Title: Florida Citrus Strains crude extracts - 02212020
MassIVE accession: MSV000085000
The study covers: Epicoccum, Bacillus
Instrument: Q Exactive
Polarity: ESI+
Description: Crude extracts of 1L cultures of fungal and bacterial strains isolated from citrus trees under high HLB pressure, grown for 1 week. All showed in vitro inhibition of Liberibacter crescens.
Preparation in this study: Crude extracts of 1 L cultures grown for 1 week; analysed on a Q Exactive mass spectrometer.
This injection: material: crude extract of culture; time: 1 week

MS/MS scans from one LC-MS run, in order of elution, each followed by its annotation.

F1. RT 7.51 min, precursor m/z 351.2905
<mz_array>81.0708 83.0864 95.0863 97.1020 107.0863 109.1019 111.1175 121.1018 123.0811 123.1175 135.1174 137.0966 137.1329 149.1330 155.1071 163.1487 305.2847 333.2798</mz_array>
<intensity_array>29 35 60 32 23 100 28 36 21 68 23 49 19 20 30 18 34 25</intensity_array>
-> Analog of FA 18:2;O; mass difference +54.0470, +C4H6. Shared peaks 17, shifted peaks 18. That gives C22H38O3 ([M+H]+). The scaffold is a hypothesis.
Peak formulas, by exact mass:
  81.0708 C6H9+
  83.0864 C6H11+
  95.0863 C7H11+
  97.1020 C7H13+
  107.0863 C8H11+
  109.1019 C8H13+
  111.1175 C8H15+
  121.1018 C9H13+
  123.0811 C8H11O+
  123.1175 C9H15+
  135.1174 C10H15+
  137.0966 C9H13O+
  137.1329 C10H17+
  149.1330 C11H17+
  163.1487 C12H19+
  333.2798 C22H37O2+ loss of H2O

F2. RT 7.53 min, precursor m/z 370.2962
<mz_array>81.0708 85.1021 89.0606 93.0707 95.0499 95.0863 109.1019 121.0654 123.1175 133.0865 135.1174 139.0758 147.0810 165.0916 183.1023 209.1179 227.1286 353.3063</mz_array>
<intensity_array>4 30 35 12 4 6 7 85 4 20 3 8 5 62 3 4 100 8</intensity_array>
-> Ion C21H40NO4+, likely [M+NH4]+ of C21H36O4; structure open. Class: Phenol ethers.
Peak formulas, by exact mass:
  81.0708 C6H9+
  85.1021 C6H13+
  93.0707 C7H9+
  95.0499 C6H7O+
  95.0863 C7H11+
  109.1019 C8H13+
  121.0654 C8H9O+
  123.1175 C9H15+
  139.0758 C8H11O2+
  147.0810 C10H11O+
  165.0916 C10H13O2+
  227.1286 C12H19O4+
Candidates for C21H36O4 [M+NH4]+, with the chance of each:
  CCCCCCC(C)(C)c1ccc(OCCOCCOCCO)cc1: 29%
  other: 71%

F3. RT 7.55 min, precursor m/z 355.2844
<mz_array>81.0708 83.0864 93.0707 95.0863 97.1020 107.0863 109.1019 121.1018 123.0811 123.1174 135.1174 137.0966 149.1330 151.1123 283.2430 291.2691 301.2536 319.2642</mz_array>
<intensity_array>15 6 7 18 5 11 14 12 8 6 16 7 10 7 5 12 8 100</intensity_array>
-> Composition C21H39O4+; not identified further.
Peak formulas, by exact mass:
  81.0708 C6H9+
  83.0864 C6H11+
  93.0707 C7H9+
  95.0863 C7H11+
  97.1020 C7H13+
  107.0863 C8H11+
  109.1019 C8H13+
  121.1018 C9H13+
  123.0811 C8H11O+
  123.1174 C9H15+
  135.1174 C10H15+
  137.0966 C9H13O+
  149.1330 C11H17+
  151.1123 C10H15O+
  283.2430 C21H31+ loss of H8O4
  291.2691 C20H35O+ loss of CH2O2 + H2O
  301.2536 C21H33O+ loss of 3 H2O
  319.2642 C21H35O2+ loss of 2 H2O
Candidates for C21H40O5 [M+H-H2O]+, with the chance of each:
  11-hydroxyhenicosanedioic acid, O=C(O)CCCCCCCCCC(O)CCCCCCCCCC(=O)O: 11%
  other: 89%

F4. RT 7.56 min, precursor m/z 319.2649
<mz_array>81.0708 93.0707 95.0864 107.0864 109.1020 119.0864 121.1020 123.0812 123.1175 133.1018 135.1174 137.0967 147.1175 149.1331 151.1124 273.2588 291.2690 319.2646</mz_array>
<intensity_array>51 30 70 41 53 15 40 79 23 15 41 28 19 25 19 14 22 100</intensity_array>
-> Composition C21H35O2+; not identified further. May be an in-source fragment of F3.
Peak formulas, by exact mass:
  81.0708 C6H9+
  93.0707 C7H9+
  95.0864 C7H11+
  107.0864 C8H11+
  109.1020 C8H13+
  119.0864 C9H11+
  121.1020 C9H13+
  123.0812 C8H11O+
  123.1175 C9H15+
  133.1018 C10H13+
  135.1174 C10H15+
  137.0967 C9H13O+
  147.1175 C11H15+
  149.1331 C11H17+
  151.1124 C10H15O+
  273.2588 C20H33+ loss of CH2O2
  291.2690 C20H35O+ loss of CO
  319.2646 precursor

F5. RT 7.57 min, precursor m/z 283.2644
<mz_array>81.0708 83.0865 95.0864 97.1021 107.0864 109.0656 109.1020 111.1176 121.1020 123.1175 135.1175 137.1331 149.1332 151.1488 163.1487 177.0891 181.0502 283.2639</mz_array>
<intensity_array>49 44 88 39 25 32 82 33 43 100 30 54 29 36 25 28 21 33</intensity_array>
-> Ion C18H35O2+, likely [M+H]+ of C18H34O2; structure open.
Peak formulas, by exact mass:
  81.0708 C6H9+
  83.0865 C6H11+
  95.0864 C7H11+
  97.1021 C7H13+
  107.0864 C8H11+
  109.0656 C7H9O+
  109.1020 C8H13+
  111.1176 C8H15+
  121.1020 C9H13+
  123.1175 C9H15+
  135.1175 C10H15+
  137.1331 C10H17+
  149.1332 C11H17+
  151.1488 C11H19+
  283.2639 precursor

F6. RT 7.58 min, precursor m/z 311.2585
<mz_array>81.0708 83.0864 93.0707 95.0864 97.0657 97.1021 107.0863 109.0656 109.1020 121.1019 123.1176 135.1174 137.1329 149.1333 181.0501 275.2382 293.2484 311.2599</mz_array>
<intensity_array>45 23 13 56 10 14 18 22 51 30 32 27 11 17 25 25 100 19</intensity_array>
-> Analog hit: FA 20:2 | [M+H]+ | delta +1.9793 | +O -CH2. 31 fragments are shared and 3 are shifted. Likely C19H34O3, observed as [M+H]+. Treat the relationship as a lead only.
Peak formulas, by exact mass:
  81.0708 C6H9+
  83.0864 C6H11+
  93.0707 C7H9+
  95.0864 C7H11+
  97.0657 C6H9O+
  97.1021 C7H13+
  107.0863 C8H11+
  109.0656 C7H9O+
  109.1020 C8H13+
  121.1019 C9H13+
  123.1176 C9H15+
  135.1174 C10H15+
  137.1329 C10H17+
  149.1333 C11H17+
  275.2382 C19H31O+ loss of 2 H2O
  293.2484 C19H33O2+ loss of H2O
  311.2599 precursor

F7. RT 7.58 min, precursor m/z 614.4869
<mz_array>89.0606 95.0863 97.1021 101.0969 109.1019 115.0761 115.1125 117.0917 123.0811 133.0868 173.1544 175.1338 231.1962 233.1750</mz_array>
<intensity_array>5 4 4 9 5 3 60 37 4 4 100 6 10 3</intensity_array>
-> Ion C31H68NO10+, likely [M+NH4]+ of C31H64O10; structure open. Class: Organooxygen compounds.
Peak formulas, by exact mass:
  89.0606 C4H9O2+
  97.1021 C7H13+
  101.0969 C6H13O+
  109.1019 C8H13+
  115.1125 C7H15O+
  117.0917 C6H13O2+
  123.0811 C8H11O+
  133.0868 C6H13O3+
  173.1544 C10H21O2+
  175.1338 C9H19O3+
  231.1962 C13H27O3+
Candidates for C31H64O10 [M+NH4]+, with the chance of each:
  CCCCOCC(C)OCC(C)OCC(C)OCC(C)OCC(C)OCC(C)OCC(C)OCC(C)OCC(C)O: 43%
  CCCCOC(C)COC(C)COC(C)COC(C)COC(C)COC(C)COC(C)COC(C)COC(C)CO: 14%
  other: 43%

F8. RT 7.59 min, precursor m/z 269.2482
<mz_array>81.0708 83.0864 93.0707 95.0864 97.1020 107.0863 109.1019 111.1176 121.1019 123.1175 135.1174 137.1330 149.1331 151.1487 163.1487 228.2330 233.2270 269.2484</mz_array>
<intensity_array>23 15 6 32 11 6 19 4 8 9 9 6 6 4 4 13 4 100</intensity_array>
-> Ion C17H33O2+, likely [M+H]+ of C17H32O2; structure open.
Peak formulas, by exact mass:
  81.0708 C6H9+
  83.0864 C6H11+
  93.0707 C7H9+
  95.0864 C7H11+
  97.1020 C7H13+
  107.0863 C8H11+
  109.1019 C8H13+
  111.1176 C8H15+
  121.1019 C9H13+
  123.1175 C9H15+
  135.1174 C10H15+
  137.1330 C10H17+
  151.1487 C11H19+
  233.2270 C17H29+ loss of 2 H2O
  269.2484 precursor

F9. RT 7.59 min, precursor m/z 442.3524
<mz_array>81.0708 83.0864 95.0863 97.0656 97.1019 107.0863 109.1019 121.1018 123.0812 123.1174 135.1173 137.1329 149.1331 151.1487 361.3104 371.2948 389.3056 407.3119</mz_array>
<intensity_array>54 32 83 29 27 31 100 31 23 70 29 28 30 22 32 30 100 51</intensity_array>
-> Ion C25H48NO5+, likely [M+NH4]+ of C25H44O5; structure open.
Peak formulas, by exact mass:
  81.0708 C6H9+
  83.0864 C6H11+
  95.0863 C7H11+
  97.0656 C6H9O+
  97.1019 C7H13+
  107.0863 C8H11+
  109.1019 C8H13+
  121.1018 C9H13+
  123.0812 C8H11O+
  123.1174 C9H15+
  135.1173 C10H15+
  137.1329 C10H17+
  149.1331 C11H17+
  151.1487 C11H19+
  371.2948 C25H39O2+ loss of H9NO3
  389.3056 C25H41O3+ loss of 2 H2O + NH3

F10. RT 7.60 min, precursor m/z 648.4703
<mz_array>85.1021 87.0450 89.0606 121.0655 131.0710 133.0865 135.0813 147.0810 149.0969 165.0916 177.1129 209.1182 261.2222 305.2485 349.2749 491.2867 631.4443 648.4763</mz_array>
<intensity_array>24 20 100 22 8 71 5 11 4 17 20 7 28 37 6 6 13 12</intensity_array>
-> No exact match. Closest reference: Nonoxynol-9, CCCCCCCCCc1ccc(OCCOCCOCCOCCOCCOCCOCCOCCOCCO)cc1 ([M+NH4]+ 634.4525), shifted by +14.0157 (+CH2). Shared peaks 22, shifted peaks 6. That gives C34H62O10 ([M+NH4]+). Likely change: one more CH2 (methylated form or homolog). The scaffold is a hypothesis.
Peak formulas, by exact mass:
  85.1021 C6H13+
  87.0450 C4H7O2+
  121.0655 C8H9O+
  131.0710 C6H11O3+
  135.0813 C9H11O+
  147.0810 C10H11O+
  149.0969 C10H13O+
  165.0916 C10H13O2+
  209.1182 C12H17O3+
  261.2222 C18H29O+
  305.2485 C20H33O2+
  349.2749 C22H37O3+
  491.2867 C24H43O10+
  631.4443 C34H63O10+ loss of NH3
  648.4763 precursor

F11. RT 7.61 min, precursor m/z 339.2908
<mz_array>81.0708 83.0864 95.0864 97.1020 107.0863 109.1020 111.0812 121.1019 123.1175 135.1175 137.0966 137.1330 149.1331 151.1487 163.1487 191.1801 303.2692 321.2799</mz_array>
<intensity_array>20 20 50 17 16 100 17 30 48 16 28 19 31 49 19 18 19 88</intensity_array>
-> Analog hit: FA 18:2 | [M+H]+ | delta +58.0419 | +C3H6O. (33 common, 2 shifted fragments) So [M+H]+ of C21H38O3. The scaffold is a hypothesis.
Peak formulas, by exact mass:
  81.0708 C6H9+
  83.0864 C6H11+
  95.0864 C7H11+
  97.1020 C7H13+
  107.0863 C8H11+
  109.1020 C8H13+
  111.0812 C7H11O+
  121.1019 C9H13+
  123.1175 C9H15+
  135.1175 C10H15+
  137.0966 C9H13O+
  137.1330 C10H17+
  149.1331 C11H17+
  151.1487 C11H19+
  163.1487 C12H19+
  303.2692 C21H35O+ loss of 2 H2O
  321.2799 C21H37O2+ loss of H2O

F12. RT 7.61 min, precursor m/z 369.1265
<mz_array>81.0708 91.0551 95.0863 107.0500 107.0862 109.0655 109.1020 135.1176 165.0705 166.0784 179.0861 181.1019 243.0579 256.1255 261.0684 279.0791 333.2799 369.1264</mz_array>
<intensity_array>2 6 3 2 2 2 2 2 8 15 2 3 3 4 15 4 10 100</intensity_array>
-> Ion C21H22O4P+, likely [M+H]+ of C21H21O4P; structure open. Class: Organic phosphoric acids and derivatives.
Peak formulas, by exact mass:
  81.0708 C6H9+
  91.0551 C7H7+
  95.0863 C7H11+
  107.0500 C7H7O+
  107.0862 C8H11+
  109.0655 C7H9O+
  109.1020 C8H13+
  135.1176 C10H15+
  165.0705 C13H9+
  166.0784 C13H10+•
  179.0861 C14H11+
  181.1019 C14H13+
  256.1255 C20H16+•
  261.0684 C14H14O3P+
  279.0791 C14H16O4P+ loss of C7H6
  369.1264 precursor
Candidates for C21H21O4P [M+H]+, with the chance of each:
  Tris(4-methylphenyl) phosphate, Cc1ccc(OP(=O)(Oc2ccc(C)cc2)Oc2ccc(C)cc2)cc1: 20%
  Tri-o-tolyl phosphate, Cc1ccccc1OP(=O)(Oc1ccccc1C)Oc1ccccc1C: 16%
  Tri-m-Tolyl Phosphate, Cc1cccc(OP(=O)(Oc2cccc(C)c2)Oc2cccc(C)c2)c1: 8%
  other: 56%

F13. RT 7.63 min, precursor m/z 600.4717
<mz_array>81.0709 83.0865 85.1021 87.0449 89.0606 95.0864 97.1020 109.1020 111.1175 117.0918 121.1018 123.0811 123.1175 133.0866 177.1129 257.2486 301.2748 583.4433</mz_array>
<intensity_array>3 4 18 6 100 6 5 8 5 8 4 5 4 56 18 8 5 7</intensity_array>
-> Ion C30H66NO10+, likely [M+NH4]+ of C30H62O10; structure open. Class: Organooxygen compounds.
Peak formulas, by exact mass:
  85.1021 C6H13+
  87.0449 C4H7O2+
  89.0606 C4H9O2+
  95.0864 C7H11+
  97.1020 C7H13+
  109.1020 C8H13+
  111.1175 C8H15+
  117.0918 C6H13O2+
  121.1018 C9H13+
  123.0811 C8H11O+
  133.0866 C6H13O3+
  177.1129 C8H17O4+
  257.2486 C16H33O2+
  301.2748 C18H37O3+
  583.4433 C30H63O10+ loss of NH3
Candidates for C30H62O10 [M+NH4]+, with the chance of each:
  CCCCCCCCCCOCC(C)OCC(C)OCCOCCOCCOCCOCCOCCOCCO: 51%
  Polidocanol, CCCCCCCCCCCCOCCOCCOCCOCCOCCOCCOCCOCCOCCO: 3%
  other: 46%

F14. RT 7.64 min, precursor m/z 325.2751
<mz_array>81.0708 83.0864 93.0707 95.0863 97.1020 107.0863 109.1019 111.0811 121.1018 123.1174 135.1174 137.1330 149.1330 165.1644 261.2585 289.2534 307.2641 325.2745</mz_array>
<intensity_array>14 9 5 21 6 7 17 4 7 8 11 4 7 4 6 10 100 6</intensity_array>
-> Composition C20H37O3+; not identified further.
Peak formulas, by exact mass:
  81.0708 C6H9+
  83.0864 C6H11+
  93.0707 C7H9+
  95.0863 C7H11+
  97.1020 C7H13+
  107.0863 C8H11+
  109.1019 C8H13+
  121.1018 C9H13+
  123.1174 C9H15+
  135.1174 C10H15+
  149.1330 C11H17+
  165.1644 C12H21+
  261.2585 C19H33+ loss of CH2O2 + H2O
  289.2534 C20H33O+ loss of 2 H2O
  307.2641 C20H35O2+ loss of H2O
  325.2745 precursor

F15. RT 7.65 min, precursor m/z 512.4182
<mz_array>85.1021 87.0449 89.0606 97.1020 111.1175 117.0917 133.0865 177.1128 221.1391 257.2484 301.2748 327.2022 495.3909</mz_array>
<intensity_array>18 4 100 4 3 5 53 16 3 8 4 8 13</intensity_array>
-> Level 3: related to the [M+NH4]+ ion of Polidocanol, CCCCCCCCCCCCOCCOCCOCCOCCOCCOCCOCCOCCOCCO, with -C4H8O2 (-88.0524 Da). 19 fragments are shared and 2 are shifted. So [M+NH4]+ of C26H54O8. The scaffold is a hypothesis.
Peak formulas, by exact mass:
  85.1021 C6H13+
  87.0449 C4H7O2+
  89.0606 C4H9O2+
  97.1020 C7H13+
  111.1175 C8H15+
  117.0917 C6H13O2+
  133.0865 C6H13O3+
  177.1128 C8H17O4+
  221.1391 C10H21O5+
  257.2484 C16H33O2+
  327.2022 C14H31O8+
  495.3909 C26H55O8+ loss of NH3

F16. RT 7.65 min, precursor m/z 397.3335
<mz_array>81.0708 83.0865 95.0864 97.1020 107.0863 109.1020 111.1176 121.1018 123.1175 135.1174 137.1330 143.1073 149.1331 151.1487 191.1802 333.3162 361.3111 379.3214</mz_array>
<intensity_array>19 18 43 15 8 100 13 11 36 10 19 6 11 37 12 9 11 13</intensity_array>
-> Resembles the [M+H]+ spectrum of FA 20:2 (m/z 309.2788); the precursor differs by +C4H8O2. (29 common, 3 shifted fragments) That gives C24H44O4 ([M+H]+). The link is tentative.
Peak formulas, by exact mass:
  81.0708 C6H9+
  83.0865 C6H11+
  95.0864 C7H11+
  97.1020 C7H13+
  107.0863 C8H11+
  109.1020 C8H13+
  111.1176 C8H15+
  121.1018 C9H13+
  123.1175 C9H15+
  135.1174 C10H15+
  137.1330 C10H17+
  149.1331 C11H17+
  151.1487 C11H19+
  191.1802 C14H23+
  361.3111 C24H41O2+ loss of 2 H2O
  379.3214 C24H43O3+ loss of H2O

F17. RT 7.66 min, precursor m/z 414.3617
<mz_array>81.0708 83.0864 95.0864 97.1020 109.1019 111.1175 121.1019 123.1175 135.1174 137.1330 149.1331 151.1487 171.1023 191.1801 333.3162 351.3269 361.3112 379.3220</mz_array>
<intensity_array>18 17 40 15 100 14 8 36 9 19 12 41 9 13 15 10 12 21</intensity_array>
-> Ion C24H48NO4+, likely [M+NH4]+ of C24H44O4; structure open.
Peak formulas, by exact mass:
  81.0708 C6H9+
  83.0864 C6H11+
  95.0864 C7H11+
  97.1020 C7H13+
  109.1019 C8H13+
  111.1175 C8H15+
  121.1019 C9H13+
  123.1175 C9H15+
  135.1174 C10H15+
  137.1330 C10H17+
  149.1331 C11H17+
  151.1487 C11H19+
  171.1023 C9H15O3+
  191.1801 C14H23+
  333.3162 C23H41O+ loss of CH7NO3
  351.3269 C23H43O2+ loss of CH5NO2
  361.3112 C24H41O2+ loss of 2 H2O + NH3
  379.3220 C24H43O3+ loss of H2O + NH3

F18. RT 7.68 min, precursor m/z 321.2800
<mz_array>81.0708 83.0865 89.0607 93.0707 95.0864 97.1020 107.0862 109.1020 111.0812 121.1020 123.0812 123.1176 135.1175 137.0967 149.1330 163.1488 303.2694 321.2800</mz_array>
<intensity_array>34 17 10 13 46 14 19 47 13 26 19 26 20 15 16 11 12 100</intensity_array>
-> Composition C21H37O2+; not identified further.
Peak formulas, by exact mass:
  81.0708 C6H9+
  83.0865 C6H11+
  93.0707 C7H9+
  95.0864 C7H11+
  97.1020 C7H13+
  107.0862 C8H11+
  109.1020 C8H13+
  111.0812 C7H11O+
  121.1020 C9H13+
  123.0812 C8H11O+
  123.1176 C9H15+
  135.1175 C10H15+
  137.0967 C9H13O+
  149.1330 C11H17+
  163.1488 C12H19+
  303.2694 C21H35O+ loss of H2O
  321.2800 precursor

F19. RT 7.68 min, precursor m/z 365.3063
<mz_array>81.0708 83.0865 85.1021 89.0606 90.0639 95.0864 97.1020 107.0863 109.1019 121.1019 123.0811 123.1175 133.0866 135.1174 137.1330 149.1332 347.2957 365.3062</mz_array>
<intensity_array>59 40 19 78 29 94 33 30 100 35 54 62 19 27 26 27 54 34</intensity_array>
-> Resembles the [M+H]+ spectrum of FA 20:2 (m/z 309.2788); the precursor differs by +C3H4O. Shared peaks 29, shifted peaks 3. So [M+H]+ of C23H40O3. The link is tentative.
Peak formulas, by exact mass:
  81.0708 C6H9+
  83.0865 C6H11+
  85.1021 C6H13+
  95.0864 C7H11+
  97.1020 C7H13+
  107.0863 C8H11+
  109.1019 C8H13+
  121.1019 C9H13+
  123.0811 C8H11O+
  123.1175 C9H15+
  135.1174 C10H15+
  137.1330 C10H17+
  149.1332 C11H17+
  347.2957 C23H39O2+ loss of H2O
  365.3062 precursor

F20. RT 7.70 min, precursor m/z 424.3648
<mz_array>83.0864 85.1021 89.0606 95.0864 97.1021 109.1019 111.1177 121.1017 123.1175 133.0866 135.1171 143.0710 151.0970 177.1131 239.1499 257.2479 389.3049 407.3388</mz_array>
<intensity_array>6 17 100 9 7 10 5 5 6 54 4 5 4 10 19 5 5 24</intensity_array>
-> [M+NH4]+ of C22H46O6: Laureth-5, CCCCCCCCCCCCOCCOCCOCCOCCOCCO, or an isomer much like it. Class: Organooxygen compounds.
Peak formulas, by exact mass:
  83.0864 C6H11+
  85.1021 C6H13+
  95.0864 C7H11+
  97.1021 C7H13+
  109.1019 C8H13+
  111.1177 C8H15+
  121.1017 C9H13+
  123.1175 C9H15+
  135.1171 C10H15+
  143.0710 C7H11O3+
  151.0970 C6H15O4+
  239.1499 C10H23O6+
  407.3388 C22H47O6+ loss of NH3
Candidates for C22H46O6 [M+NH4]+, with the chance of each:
  Laureth-5, CCCCCCCCCCCCOCCOCCOCCOCCOCCO: 39%
  other: 61%

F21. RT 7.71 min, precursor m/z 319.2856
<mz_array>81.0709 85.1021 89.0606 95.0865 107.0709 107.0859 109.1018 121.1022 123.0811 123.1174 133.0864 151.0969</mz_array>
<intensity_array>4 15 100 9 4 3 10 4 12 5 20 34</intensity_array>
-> Formula C18H38O4, ion [M+H]+. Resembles Triethylene Glycol Monododecyl Ether (CCCCCCCCCCCCOCCOCCOCCO) but not peak for peak; possibly an isomer. Chain, branch and double-bond positions are not determined.
Peak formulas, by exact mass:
  85.1021 C6H13+
  107.0709 C4H11O3+
  151.0969 C6H15O4+

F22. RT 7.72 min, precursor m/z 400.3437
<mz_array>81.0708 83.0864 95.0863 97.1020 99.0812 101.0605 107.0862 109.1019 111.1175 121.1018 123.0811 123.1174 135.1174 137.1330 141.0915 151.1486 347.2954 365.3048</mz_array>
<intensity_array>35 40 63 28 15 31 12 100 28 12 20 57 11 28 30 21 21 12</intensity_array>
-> Ion C23H46NO4+, likely [M+NH4]+ of C23H42O4; structure open.
Peak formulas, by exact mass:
  81.0708 C6H9+
  83.0864 C6H11+
  95.0863 C7H11+
  97.1020 C7H13+
  99.0812 C6H11O+
  101.0605 C5H9O2+
  107.0862 C8H11+
  109.1019 C8H13+
  111.1175 C8H15+
  121.1018 C9H13+
  123.0811 C8H11O+
  123.1174 C9H15+
  135.1174 C10H15+
  137.1330 C10H17+
  141.0915 C8H13O2+
  151.1486 C11H19+
  347.2954 C23H39O2+ loss of 2 H2O + NH3

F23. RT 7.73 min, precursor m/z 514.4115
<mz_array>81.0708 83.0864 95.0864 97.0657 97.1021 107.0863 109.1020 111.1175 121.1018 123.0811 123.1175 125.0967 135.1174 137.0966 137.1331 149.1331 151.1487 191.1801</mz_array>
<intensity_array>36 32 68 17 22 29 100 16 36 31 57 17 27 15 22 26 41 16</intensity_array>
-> Ion C29H56NO6+, likely [M+NH4]+ of C29H52O6; structure open.
Peak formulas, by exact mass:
  81.0708 C6H9+
  83.0864 C6H11+
  95.0864 C7H11+
  97.0657 C6H9O+
  97.1021 C7H13+
  107.0863 C8H11+
  109.1020 C8H13+
  111.1175 C8H15+
  121.1018 C9H13+
  123.0811 C8H11O+
  123.1175 C9H15+
  125.0967 C8H13O+
  135.1174 C10H15+
  137.0966 C9H13O+
  137.1331 C10H17+
  149.1331 C11H17+
  151.1487 C11H19+
  191.1801 C14H23+

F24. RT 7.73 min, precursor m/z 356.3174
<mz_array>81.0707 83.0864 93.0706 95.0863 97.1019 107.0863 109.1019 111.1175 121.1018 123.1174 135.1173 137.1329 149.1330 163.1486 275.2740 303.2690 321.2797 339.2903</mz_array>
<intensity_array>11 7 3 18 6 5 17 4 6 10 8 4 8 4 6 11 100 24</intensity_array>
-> Ion C21H42NO3+, likely [M+NH4]+ of C21H38O3; structure open.
Peak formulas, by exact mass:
  81.0707 C6H9+
  83.0864 C6H11+
  95.0863 C7H11+
  97.1019 C7H13+
  107.0863 C8H11+
  109.1019 C8H13+
  121.1018 C9H13+
  123.1174 C9H15+
  135.1173 C10H15+
  137.1329 C10H17+
  149.1330 C11H17+
  163.1486 C12H19+
  275.2740 C20H35+ loss of CH7NO3
  303.2690 C21H35O+ loss of 2 H2O + NH3
  321.2797 C21H37O2+ loss of H2O + NH3
  339.2903 C21H39O3+ loss of NH3

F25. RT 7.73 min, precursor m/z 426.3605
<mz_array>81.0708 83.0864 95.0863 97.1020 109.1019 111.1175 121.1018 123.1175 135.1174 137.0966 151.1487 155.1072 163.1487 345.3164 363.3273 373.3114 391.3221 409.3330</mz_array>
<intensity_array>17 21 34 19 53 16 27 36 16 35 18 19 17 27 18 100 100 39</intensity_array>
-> Ion C25H48NO4+, likely [M+NH4]+ of C25H44O4; structure open.
Peak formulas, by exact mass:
  81.0708 C6H9+
  83.0864 C6H11+
  95.0863 C7H11+
  97.1020 C7H13+
  109.1019 C8H13+
  111.1175 C8H15+
  121.1018 C9H13+
  123.1175 C9H15+
  135.1174 C10H15+
  137.0966 C9H13O+
  151.1487 C11H19+
  155.1072 C9H15O2+
  163.1487 C12H19+
  345.3164 C24H41O+ loss of CH7NO3
  363.3273 C24H43O2+ loss of CH5NO2
  373.3114 C25H41O2+ loss of 2 H2O + NH3
  391.3221 C25H43O3+ loss of H2O + NH3
  409.3330 C25H45O4+ loss of NH3

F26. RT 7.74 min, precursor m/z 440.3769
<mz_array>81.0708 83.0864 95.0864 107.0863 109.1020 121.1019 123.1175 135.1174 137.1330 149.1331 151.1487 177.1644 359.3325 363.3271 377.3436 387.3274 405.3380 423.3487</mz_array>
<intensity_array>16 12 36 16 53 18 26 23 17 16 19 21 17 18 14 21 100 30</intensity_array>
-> Ion C26H50NO4+, likely [M+NH4]+ of C26H46O4; structure open.
Peak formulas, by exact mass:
  81.0708 C6H9+
  83.0864 C6H11+
  95.0864 C7H11+
  107.0863 C8H11+
  109.1020 C8H13+
  121.1019 C9H13+
  123.1175 C9H15+
  135.1174 C10H15+
  137.1330 C10H17+
  149.1331 C11H17+
  151.1487 C11H19+
  177.1644 C13H21+
  359.3325 C25H43O+ loss of CH7NO3
  363.3271 C24H43O2+ loss of C2H7NO2
  377.3436 C25H45O2+ loss of CH5NO2
  387.3274 C26H43O2+ loss of 2 H2O + NH3
  405.3380 C26H45O3+ loss of H2O + NH3
  423.3487 C26H47O4+ loss of NH3

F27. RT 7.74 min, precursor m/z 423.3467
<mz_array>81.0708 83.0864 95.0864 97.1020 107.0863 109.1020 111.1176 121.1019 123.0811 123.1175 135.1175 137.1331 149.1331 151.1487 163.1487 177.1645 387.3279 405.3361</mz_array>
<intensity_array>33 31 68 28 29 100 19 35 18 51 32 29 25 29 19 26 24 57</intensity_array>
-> Composition C26H47O4+; not identified further. May be an in-source fragment of F26.
Peak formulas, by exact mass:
  81.0708 C6H9+
  83.0864 C6H11+
  95.0864 C7H11+
  97.1020 C7H13+
  107.0863 C8H11+
  109.1020 C8H13+
  111.1176 C8H15+
  121.1019 C9H13+
  123.0811 C8H11O+
  123.1175 C9H15+
  135.1175 C10H15+
  137.1331 C10H17+
  149.1331 C11H17+
  151.1487 C11H19+
  163.1487 C12H19+
  177.1645 C13H21+
  387.3279 C26H43O2+ loss of 2 H2O

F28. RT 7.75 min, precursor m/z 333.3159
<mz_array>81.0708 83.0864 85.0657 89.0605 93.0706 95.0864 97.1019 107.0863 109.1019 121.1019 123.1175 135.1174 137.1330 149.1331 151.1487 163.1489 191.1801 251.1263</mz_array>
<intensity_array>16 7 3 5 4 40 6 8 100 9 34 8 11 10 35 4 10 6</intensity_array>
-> Composition C23H41O+; not identified further.
Peak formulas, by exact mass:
  81.0708 C6H9+
  83.0864 C6H11+
  95.0864 C7H11+
  97.1019 C7H13+
  107.0863 C8H11+
  109.1019 C8H13+
  121.1019 C9H13+
  123.1175 C9H15+
  135.1174 C10H15+
  137.1330 C10H17+
  149.1331 C11H17+
  151.1487 C11H19+
  191.1801 C14H23+

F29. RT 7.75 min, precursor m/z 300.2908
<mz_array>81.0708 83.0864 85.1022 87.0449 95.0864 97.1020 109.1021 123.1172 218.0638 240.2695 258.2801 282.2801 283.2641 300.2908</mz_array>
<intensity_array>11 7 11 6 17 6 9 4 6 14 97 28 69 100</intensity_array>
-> Ion C18H38NO2+, likely [M+H]+ of C18H37NO2; structure open. Class: Organonitrogen compounds.
Peak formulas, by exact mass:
  81.0708 C6H9+
  83.0864 C6H11+
  85.1022 C6H13+
  87.0449 C4H7O2+
  95.0864 C7H11+
  97.1020 C7H13+
  109.1021 C8H13+
  123.1172 C9H15+
  240.2695 C16H34N+ loss of C2H4O2
  258.2801 C16H36NO+ loss of C2H2O
  282.2801 C18H36NO+ loss of H2O
  283.2641 C18H35O2+ loss of NH3
  300.2908 precursor
Candidates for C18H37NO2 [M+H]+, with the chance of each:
  Palmitoylethanolamide, CCCCCCCCCCCCCCCC(=O)NCCO: 12%
  other: 88%
